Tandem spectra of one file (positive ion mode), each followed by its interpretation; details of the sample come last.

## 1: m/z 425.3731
145.1335 / 100 (C7H17N2O+)
86.0965 / 58 (C5H12N+)
425.3736 / 55 (C25H49N2O3+ precursor)
128.1069 / 50 (C7H14NO+)
366.3363 / 8 (C23H44NO2+ (loss of C2H5NO))
383.3626 / 7 (C23H47N2O2+ (loss of C2H2O))
90.9765 / 5
72.0446 / 4 (C3H6NO+)
220.9347 / 4
69.0702 / 3
146.1374 / 3
Ion C25H49N2O3+, likely [M+H]+ of C25H48N2O3; structure open. Eluted at 6.5 min.

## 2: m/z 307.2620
237.1846 / 100 (C15H25O2+ (loss of C5H10))
95.0853 / 91 (C7H11+)
251.2011 / 88 (C16H27O2+ (loss of C4H8))
57.0703 / 86 (C4H9+)
109.1012 / 78 (C8H13+)
81.0701 / 72 (C6H9+)
71.0858 / 71 (C5H11+)
223.1691 / 65 (C14H23O2+ (loss of C6H12))
121.1007 / 60 (C9H13+)
69.0702 / 56 (C5H9+)
107.0854 / 53 (C8H11+)
85.1012 / 52 (C6H13+)
90.9769 / 48
209.1540 / 47 (C13H21O2+ (loss of C7H14))
267.2317 / 45 (C17H31O2+ (loss of C3H4))
307.2606 / 43 (C20H35O2+ precursor)
181.1225 / 42 (C11H17O2+)
135.1166 / 41 (C10H15+)
167.1067 / 40 (C10H15O2+)
93.0698 / 38 (C7H9+)
111.0438 / 37 (C6H7O2+)
195.1375 / 36 (C12H19O2+)
265.2153 / 35 (C17H29O2+ (loss of C3H6))
123.1167 / 34 (C9H15+)
83.0855 / 34 (C6H11+)
139.0753 / 34 (C8H11O2+)
153.0911 / 32 (C9H13O2+)
97.1011 / 29 (C7H13+)
149.1327 / 27 (C11H17+)
67.0545 / 26 (C5H7+)
163.1483 / 24 (C12H19+)
79.0544 / 21 (C6H7+)
149.0960 / 20 (C10H13O+)
177.1637 / 19 (C13H21+)
135.0800 / 11 (C9H11O+)
111.1167 / 11 (C8H15+)
Ion formula C20H35O2+; adduct and structure open. Eluted at 6.6 min.

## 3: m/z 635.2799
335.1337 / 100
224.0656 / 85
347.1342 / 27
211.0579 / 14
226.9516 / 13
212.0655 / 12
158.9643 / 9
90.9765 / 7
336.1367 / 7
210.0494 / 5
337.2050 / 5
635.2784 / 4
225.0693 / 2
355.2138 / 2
Not annotated. Eluted at 6.5 min.

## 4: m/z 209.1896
191.1792 / 100 (C14H23+ (loss of H2O))
209.1898 / 99 (C14H25O+ precursor)
69.0701 / 81 (C5H9+)
135.1167 / 64 (C10H15+ (loss of C4H10O))
95.0854 / 63 (C7H11+)
121.1011 / 49 (C9H13+ (loss of C5H12O))
109.1011 / 44 (C8H13+)
81.0699 / 41 (C6H9+)
83.0855 / 41 (C6H11+)
107.0854 / 36 (C8H11+)
97.1011 / 33 (C7H13+)
149.1323 / 26 (C11H17+ (loss of C3H8O))
93.0698 / 26 (C7H9+)
55.0547 / 24 (C4H7+)
67.0545 / 21 (C5H7+)
97.0647 / 20 (C6H9O+)
111.1167 / 19 (C8H15+ (loss of C6H10O))
123.1166 / 17 (C9H15+ (loss of C5H10O))
57.0703 / 15 (C4H9+)
111.0803 / 13 (C7H11O+ (loss of C7H14))
125.0962 / 10 (C8H13O+ (loss of C6H12))
85.0648 / 10 (C5H9O+)
79.0543 / 10 (C6H7+)
71.0857 / 9 (C5H11+)
153.1271 / 9 (C10H17O+ (loss of C4H8))
71.0493 / 9 (C4H7O+)
99.0804 / 8 (C6H11O+)
83.0492 / 8 (C5H7O+)
84.9597 / 7
139.1116 / 7 (C9H15O+ (loss of C5H10))
163.1480 / 6 (C12H19+ (loss of C2H6O))
192.1823 / 6
137.1324 / 5 (C10H17+ (loss of C4H8O))
149.0597 / 5
113.0959 / 5 (C7H13O+ (loss of C7H12))
167.1428 / 5 (C11H19O+ (loss of C3H6))
Ion formula C14H25O+; adduct and structure open. Class: Fatty Acyls. Eluted at 6.9 min.

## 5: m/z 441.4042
159.1492 / 100 (C8H19N2O+)
423.3945 / 92 (C26H51N2O2+ (loss of H2O))
86.0965 / 68 (C5H12N+)
142.1226 / 42 (C8H16NO+)
367.3682 / 15 (C23H47N2O+ (loss of C3H6O2))
90.9766 / 15
424.3975 / 14
350.3419 / 13 (C23H44NO+ (loss of C3H9NO2))
165.0911 / 8 (C10H13O2+)
86.0603 / 6 (C4H8NO+)
158.9640 / 5
69.0700 / 4 (C5H9+)
81.0699 / 4 (C6H9+)
160.1523 / 4
121.1008 / 4
Ion C26H53N2O3+, likely [M+H]+ of C26H52N2O3; structure open. Eluted at 6.6 min.

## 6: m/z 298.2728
81.0700 / 100 (C6H9+)
97.1012 / 89 (C7H13+)
57.0704 / 88 (C4H9+)
83.0856 / 87 (C6H11+)
141.1272 / 87 (C9H17O+)
69.0702 / 84 (C5H9+)
71.0858 / 82 (C5H11+)
95.0855 / 69 (C7H11+)
245.2266 / 54 (C18H29+ (loss of 2 H2O + NH3))
298.2729 / 53 (C18H36NO2+ precursor)
109.1013 / 52 (C8H13+)
123.1168 / 50 (C9H15+)
263.2372 / 45 (C18H31O+ (loss of H2O + NH3))
67.0546 / 43 (C5H7+)
111.1168 / 39 (C8H15+)
133.1012 / 37 (C10H13+)
161.1323 / 28 (C12H17+)
55.0547 / 27 (C4H7+)
107.0854 / 25 (C8H11+)
253.2525 / 24 (C17H33O+ (loss of CH3NO))
121.1012 / 22 (C9H13+)
147.1173 / 20 (C11H15+)
163.1479 / 20 (C12H19+)
149.1332 / 19 (C11H17+)
125.1322 / 19 (C9H17+)
175.1477 / 19
281.2462 / 18 (C18H33O2+ (loss of NH3))
135.1165 / 18 (C10H15+)
119.0852 / 16 (C9H11+)
189.1635 / 15
179.1429 / 13
85.1010 / 13 (C6H13+)
93.0696 / 13 (C7H9+)
151.1116 / 13 (C10H15O+)
97.0647 / 13 (C6H9O+)
193.1589 / 13
Ion formula C18H36NO2+; adduct and structure open. Class: Fatty Acyls. Eluted at 6.6 min.

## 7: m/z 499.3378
499.3371 / 100 (C29H48NaO5+ precursor)
481.3282 / 20 (C29H46NaO4+ (loss of H2O))
335.2553 / 4 (C19H36NaO3+)
482.3324 / 3
187.0730 / 2 (C10H12NaO2+)
336.2593 / 1
Ion C29H48NaO5+, likely [M+Na]+ of C29H48O5; structure open. Class: Prenol lipids. Eluted at 6.9 min.
Candidates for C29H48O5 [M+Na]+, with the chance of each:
- CC1=C(C)C(=O)C(CCC(C)(O)CCCC(C)CCCC(C)CCCC(C)C(=O)O)=C(C)C1=O, p=0.21
- Cc1c(C)c2c(c(C)c1O)CCC(C)(CCCC(C)CCCC(C)(O)CCCC(C)C(=O)O)O2 (in silico), p=0.09
- none of these, p=0.70

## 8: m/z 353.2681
335.2575 / 100 (C21H35O3+ (loss of H2O))
317.2470 / 87 (C21H33O2+ (loss of 2 H2O))
165.1273 / 76 (C11H17O+)
71.0857 / 28 (C5H11+)
289.2520 / 28 (C20H33O+ (loss of CH2O2 + H2O))
99.0804 / 26 (C6H11O+)
209.1899 / 22 (C14H25O+)
81.0700 / 22 (C6H9+)
95.0854 / 18 (C7H11+)
109.0648 / 16 (C7H9O+)
119.0854 / 14 (C9H11+)
69.0701 / 13 (C5H9+)
133.1010 / 13 (C10H13+)
109.1012 / 11 (C8H13+)
336.2613 / 10
177.1276 / 10 (C12H17O+)
105.0697 / 10 (C8H9+)
318.2509 / 10
93.0698 / 9 (C7H9+)
147.1169 / 9 (C11H15+)
121.1012 / 9 (C9H13+)
161.1324 / 8 (C12H17+)
67.0545 / 8 (C5H7+)
175.1482 / 8 (C13H19+)
353.2661 / 8 (C21H37O4+ precursor)
83.0856 / 7 (C6H11+)
139.1116 / 7 (C9H15O+)
123.1165 / 7 (C9H15+)
107.0853 / 7 (C8H11+)
163.1116 / 7 (C11H15O+)
279.1948 / 7 (C17H27O3+ (loss of C4H10O))
145.1013 / 6 (C11H13+)
135.1167 / 6 (C10H15+)
90.9766 / 6
80.9479 / 5
135.0807 / 5 (C9H11O+)
Ion C21H37O4+, likely [M+H]+ of C21H36O4; structure open. Eluted at 6.7 min.

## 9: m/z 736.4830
103.0389 / 100 (C4H7O3+)
87.0441 / 35 (C4H7O2+)
71.0856 / 27 (C5H11+)
291.2309 / 23 (C19H31O2+)
89.0597 / 21 (C4H9O2+)
85.1012 / 17 (C6H13+)
131.0699 / 16 (C6H11O3+)
133.0861 / 16 (C6H13O3+)
247.2049 / 13 (C17H27O+)
121.0646 / 13 (C8H9O+)
57.0702 / 10 (C4H9+)
147.0650 / 9 (C6H11O4+)
175.0965 / 5 (C8H15O4+)
447.3479 / 4
235.1167 / 4
191.0921 / 4
147.0803 / 3
59.0496 / 3
103.0757 / 2
165.0905 / 2
177.1129 / 2
191.1081 / 2
163.1126 / 2
Ion C37H70NO13+, likely [M+NH4]+ of C37H66O13; structure open. Class: Phenol ethers. Eluted at 6.8 min.
Candidates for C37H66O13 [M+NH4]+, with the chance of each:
- CCCCCCCCCc1ccc(OCCOCCOCCOCCOCCOCCOCCOCCOCCOCCOCC(=O)O)cc1, p=0.45
- CCC(C)CCC(CC)c1ccc(OCCOCCOCCOCCOCCOCCOCCOCCOCCOCCOCC(=O)O)cc1, p=0.07
- none of these, p=0.48

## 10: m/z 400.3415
72.0810 / 100 (C4H10N+)
118.0861 / 87 (C5H12NO2+)
149.0959 / 56 (C10H13O+)
151.0753 / 42 (C9H11O2+)
57.0703 / 31 (C4H9+)
71.0857 / 22 (C5H11+)
128.9534 / 22
271.1537 / 22
121.0651 / 18 (C8H9O+)
147.0649 / 14 (C6H11O4+)
129.0544 / 13 (C6H9O3+)
191.1070 / 12 (C12H15O2+)
101.0596 / 11 (C5H9O2+)
85.1014 / 11 (C6H13+)
89.0596 / 10
111.0439 / 9 (C6H7O2+)
199.0729 / 8
95.0857 / 8 (C7H11+)
133.0647 / 8 (C9H9O+)
383.7932 / 7
135.1165 / 7 (C10H15+)
55.0548 / 7 (C4H7+)
133.0860 / 7
83.0856 / 7 (C6H11+)
374.0149 / 6
81.0696 / 6 (C6H9+)
296.8433 / 6
87.0441 / 6 (C4H7O2+)
206.0664 / 5
Ion formula C23H46NO4+; adduct and structure open. Eluted at 6.8 min.

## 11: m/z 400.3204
359.2946 / 100 (C24H39O2+ (loss of C2H3N))
135.1168 / 63 (C10H15+)
95.0855 / 58 (C7H11+)
149.1325 / 56 (C11H17+)
323.2728 / 49 (C24H35+ (loss of C2H7NO2))
81.0700 / 49 (C6H9+)
109.1011 / 47 (C8H13+)
163.1479 / 40 (C12H19+)
121.1011 / 39 (C9H13+)
341.2835 / 35 (C24H37O+ (loss of C2H5NO))
195.1379 / 30 (C12H19O2+)
107.0854 / 30 (C8H11+)
177.1635 / 22 (C13H21+)
360.2983 / 21
249.1845 / 18 (C16H25O2+)
133.1014 / 17 (C10H13+)
245.2265 / 17 (C18H29+)
263.2010 / 16 (C17H27O2+)
149.0957 / 16 (C10H13O+)
123.1167 / 16 (C9H15+)
189.1636 / 14 (C14H21+)
175.1477 / 14 (C13H19+)
181.1219 / 14 (C11H17O2+)
83.0856 / 14 (C6H11+)
151.1120 / 14 (C10H15O+)
209.1537 / 13 (C13H21O2+)
93.0699 / 13 (C7H9+)
161.1323 / 13 (C12H17+)
147.1165 / 13 (C11H15+)
177.1269 / 13 (C12H17O+)
57.0703 / 12 (C4H9+)
191.1787 / 12 (C14H23+)
203.1795 / 11 (C15H23+)
67.0546 / 11 (C5H7+)
159.1161 / 11 (C12H15+)
187.1483 / 11 (C14H19+)
Ion formula C26H42NO2+; adduct and structure open. Class: Steroids and steroid derivatives. Eluted at 6.7 min.

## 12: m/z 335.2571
165.1273 / 100 (C11H17O+)
335.2569 / 94 (C21H35O3+ precursor)
317.2470 / 77 (C21H33O2+ (loss of H2O))
109.0648 / 21 (C7H9O+)
95.0853 / 18 (C7H11+)
81.0700 / 16 (C6H9+)
289.2523 / 15 (C20H33O+ (loss of CH2O2))
71.0857 / 14 (C5H11+)
161.1319 / 12 (C12H17+)
69.0700 / 11 (C5H9+)
107.0852 / 10 (C8H11+)
119.0852 / 10 (C9H11+)
318.2489 / 10
105.0696 / 10 (C8H9+)
121.1008 / 10 (C9H13+)
177.1273 / 9 (C12H17O+)
133.1007 / 9 (C10H13+)
109.1010 / 8 (C8H13+)
163.1113 / 8 (C11H15O+)
93.0697 / 8 (C7H9+)
135.1165 / 8 (C10H15+)
159.1168 / 7 (C12H15+)
147.1162 / 7 (C11H15+)
279.1941 / 4 (C17H27O3+ (loss of C4H8))
83.0855 / 4 (C6H11+)
121.0647 / 4
145.1009 / 4
55.0547 / 4
135.0805 / 3
97.0648 / 3
166.1305 / 3
317.2122 / 3
67.0545 / 3
149.0966 / 3
97.1015 / 3
99.0805 / 3
Ion formula C21H35O3+; adduct and structure open. Possibly an in-source product of scan 8. Eluted at 6.7 min.

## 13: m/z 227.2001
69.0701 / 100 (C5H9+)
191.1792 / 76 (C14H23+ (loss of 2 H2O))
135.1167 / 66
83.0856 / 64 (C6H11+)
95.0854 / 58 (C7H11+)
57.0703 / 55 (C4H9+)
121.1011 / 54 (C9H13+)
97.1011 / 52 (C7H13+)
81.0700 / 45 (C6H9+)
109.1011 / 43 (C8H13+)
71.0857 / 40 (C5H11+)
149.1325 / 40 (C11H17+ (loss of C3H10O2))
107.0855 / 36 (C8H11+)
93.0698 / 34 (C7H9+)
97.0647 / 32 (C6H9O+)
55.0547 / 31 (C4H7+)
209.1898 / 27 (C14H25O+ (loss of H2O))
111.1167 / 26 (C8H15+)
85.1012 / 23 (C6H13+)
139.1116 / 23 (C9H15O+ (loss of C5H12O))
125.0960 / 21 (C8H13O+)
67.0545 / 21 (C5H7+)
111.0803 / 21 (C7H11O+)
153.1273 / 19 (C10H17O+ (loss of C4H10O))
167.1431 / 17 (C11H19O+ (loss of C3H8O))
123.1167 / 13 (C9H15+)
79.0543 / 10 (C6H7+)
115.0753 / 9 (C6H11O2+)
85.0648 / 8 (C5H9O+)
129.0906 / 8 (C7H13O2+ (loss of C7H14))
57.0338 / 7 (C3H5O+)
99.0806 / 7 (C6H11O+)
192.1830 / 7
71.0495 / 7 (C4H7O+)
83.0492 / 6 (C5H7O+)
101.0594 / 6 (C5H9O2+)
Ion formula C14H27O2+; adduct and structure open. Eluted at 6.9 min.

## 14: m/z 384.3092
366.3002 / 100 (C22H40NO3+ (loss of H2O))
104.0705 / 71 (C4H10NO2+)
86.0965 / 52 (C5H12N+)
86.0601 / 48 (C4H8NO+)
343.2209 / 30
299.2576 / 22 (C18H35O3+ (loss of C4H7NO))
109.1009 / 20 (C8H13+)
132.1017 / 19 (C6H14NO2+)
71.0857 / 19 (C5H11+)
384.3098 / 16 (C22H42NO4+ precursor)
57.0704 / 16 (C4H9+)
81.0698 / 16 (C6H9+)
97.1011 / 14 (C7H13+)
69.0702 / 10 (C5H9+)
83.0855 / 10 (C6H11+)
367.3025 / 10
121.1010 / 9 (C9H13+)
141.1271 / 9 (C9H17O+)
95.0854 / 8 (C7H11+)
280.2613 / 7
59.0496 / 7 (C3H7O+)
107.0851 / 7 (C8H11+)
111.1169 / 7 (C8H15+)
310.2717 / 7
317.2053 / 6
338.3078 / 6
89.0599 / 5
121.0653 / 5 (C8H9O+)
208.9578 / 5
203.1789 / 5 (C15H23+)
253.2506 / 5
132.9518 / 4
58.0655 / 4 (C3H8N+)
155.0981 / 4
Ion formula C22H42NO4+; adduct and structure open. Eluted at 6.5 min.

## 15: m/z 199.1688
83.0856 / 100 (C6H11+)
163.1480 / 91 (C12H19+ (loss of 2 H2O))
69.0701 / 81 (C5H9+)
97.1011 / 72 (C7H13+)
107.0854 / 55 (C8H11+ (loss of C4H12O2))
55.0547 / 50 (C4H7+)
81.0700 / 46 (C6H9+)
121.1011 / 36 (C9H13+ (loss of C3H10O2))
57.0703 / 35 (C4H9+)
95.0855 / 32 (C7H11+)
181.1585 / 29 (C12H21O+ (loss of H2O))
93.0698 / 27 (C7H9+)
97.0647 / 25 (C6H9O+)
125.0960 / 23 (C8H13O+ (loss of C4H10O))
71.0857 / 22 (C5H11+)
111.0804 / 20 (C7H11O+ (loss of C5H12O))
74.0966 / 16
139.1115 / 15 (C9H15O+ (loss of C3H8O))
85.1012 / 14 (C6H13+)
135.1168 / 13 (C10H15+ (loss of C2H8O2))
109.1011 / 12 (C8H13+ (loss of C4H10O2))
67.0545 / 11 (C5H7+)
85.0648 / 10 (C5H9O+)
123.1166 / 10 (C9H15+ (loss of C3H8O2))
111.1167 / 9 (C8H15+ (loss of C4H8O2))
79.0543 / 8 (C6H7+)
71.0494 / 8 (C4H7O+)
158.1539 / 7
164.1511 / 6
115.0753 / 6 (C6H11O2+ (loss of C6H12))
83.0493 / 6 (C5H7O+)
59.0494 / 5 (C3H7O+)
137.1316 / 4 (C10H17+ (loss of C2H6O2))
73.0648 / 4 (C4H9O+)
100.0756 / 4
101.0597 / 4 (C5H9O2+ (loss of C7H14))
Ion formula C12H23O2+; adduct and structure open. Eluted at 6.9 min.
Candidates, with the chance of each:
- 5-Dodecanolide, CCCCCCCC1CCCC(=O)O1 as [M+H]+, p=0.30
- 3-hydroxylauric acid, CCCCCCCCCC(O)CC(=O)O as [M+H-H2O]+, p=0.03
- none of these, p=0.67

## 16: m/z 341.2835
323.2727 / 100 (C24H35+ (loss of H2O))
341.2837 / 69 (C24H37O+ precursor)
213.1636 / 27 (C16H21+)
85.0648 / 19 (C5H9O+)
135.1168 / 19 (C10H15+)
109.1012 / 16 (C8H13+)
95.0855 / 15 (C7H11+)
81.0699 / 15 (C6H9+)
187.1486 / 15 (C14H19+)
227.1791 / 14 (C17H23+)
324.2758 / 13
159.1164 / 13 (C12H15+)
121.1012 / 12 (C9H13+)
149.1324 / 10 (C11H17+)
161.1326 / 10 (C12H17+)
107.0856 / 10 (C8H11+)
241.1956 / 9 (C18H25+)
215.1794 / 9 (C16H23+)
147.1168 / 9 (C11H15+)
145.1007 / 8 (C11H13+)
229.1949 / 8 (C17H25+)
173.1322 / 8 (C13H17+)
93.0698 / 8 (C7H9+)
199.1475 / 8 (C15H19+)
133.1011 / 7 (C10H13+)
201.1637 / 7 (C15H21+)
119.0853 / 7 (C9H11+)
267.2099 / 7 (C20H27+ (loss of C4H10O))
163.1477 / 6 (C12H19+)
131.0856 / 6 (C10H11+)
189.1634 / 6 (C14H21+)
123.1166 / 5 (C9H15+)
83.0855 / 5 (C6H11+)
175.1483 / 5 (C13H19+)
67.0545 / 5 (C5H7+)
105.0696 / 5 (C8H9+)
Ion formula C24H37O+; adduct and structure open. Class: Steroids and steroid derivatives. Eluted at 6.7 min.

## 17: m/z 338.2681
338.2688 / 100 (C20H36NO3+ precursor)
95.0855 / 40 (C7H11+)
109.1011 / 27 (C8H13+)
60.0448 / 24 (C2H6NO+)
81.0699 / 21 (C6H9+)
67.0545 / 17 (C5H7+)
296.2569 / 14 (C18H34NO2+ (loss of C2H2O))
123.1168 / 10 (C9H15+)
261.2208 / 6 (C18H29O+ (loss of C2H7NO2))
279.2291 / 6
278.2479 / 5 (C18H32NO+ (loss of C2H4O2))
268.2999 / 5
69.0702 / 5 (C5H9+)
121.1013 / 5 (C9H13+)
83.0857 / 4 (C6H11+)
320.2962 / 4
135.1166 / 3 (C10H15+)
93.0699 / 3 (C7H9+)
107.0855 / 3 (C8H11+)
58.0655 / 3 (C3H8N+)
128.1071 / 2 (C7H14NO+)
296.1494 / 2
86.0966 / 2 (C5H12N+)
97.1011 / 2 (C7H13+)
149.1323 / 2 (C11H17+)
137.1324 / 2 (C10H17+)
119.0859 / 2 (C9H11+)
320.2609 / 2
147.1168 / 2
55.0547 / 2
133.1008 / 1
163.1492 / 1
175.1480 / 1
161.1325 / 1
84.0810 / 1
243.2121 / 1
Ion formula C20H36NO3+; adduct and structure open. Eluted at 6.7 min.

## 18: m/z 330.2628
76.0395 / 100 (C2H6NO2+)
193.1223 / 67
109.1010 / 35 (C8H13+)
95.0855 / 28 (C7H11+)
81.0699 / 27 (C6H9+)
121.1012 / 25 (C9H13+)
313.2153 / 22
217.1222 / 21
301.2160 / 19
233.1535 / 18
312.2519 / 18 (C18H34NO3+ (loss of H2O))
69.0702 / 16 (C5H9+)
231.1379 / 16
97.1010 / 15 (C7H13+)
123.1168 / 15 (C9H15+)
257.1535 / 14
67.0545 / 14 (C5H7+)
90.9766 / 14
107.0853 / 13 (C8H11+)
135.1169 / 12 (C10H15+)
83.0856 / 11 (C6H11+)
133.1013 / 10 (C10H13+)
93.0699 / 10 (C7H9+)
207.1384 / 10
219.1388 / 9
237.2215 / 6 (C16H29O+ (loss of C2H7NO3))
245.1538 / 6
79.0544 / 6 (C6H7+)
220.9347 / 5
271.1697 / 5
235.1694 / 5 (C15H23O2+ (loss of C3H13NO2))
71.0858 / 4 (C5H11+)
219.2104 / 4 (C16H27+)
57.0703 / 4 (C4H9+)
151.1116 / 3
181.1226 / 3
Ion C18H36NO4+, likely [M+H]+ of C18H35NO4; structure open. Class: Carboxylic acids and derivatives. Eluted at 6.4 min.
Candidates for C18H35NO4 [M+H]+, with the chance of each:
- CCCCCCC(O)CCCCCCCCC(=O)NCC(=O)O (in silico), p=0.05
- O=C(O)CNC(=O)CCCCCCCCCCCCCCCO (in silico), p=0.05
- 3-hydroxyhexadecanoyl glycine, CCCCCCCCCCCCCC(O)CC(=O)NCC(=O)O, p=0.04
- none of these, p=0.86

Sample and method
Organism or sample type: Homo sapiens
MS platform: Q Exactive
Preparation in this study: Fecal samples (200 mg in 1 ml) extracted and analysed by C18 reversed-phase UHPLC on a Thermo Q Exactive in positive mode.
Material: stool
Method: C18 RP UHPLC positive, Q Exactive
Treatment: stored dry (no buffer)
Dataset: Neurogerm Core buffer-stored samples.
Keywords: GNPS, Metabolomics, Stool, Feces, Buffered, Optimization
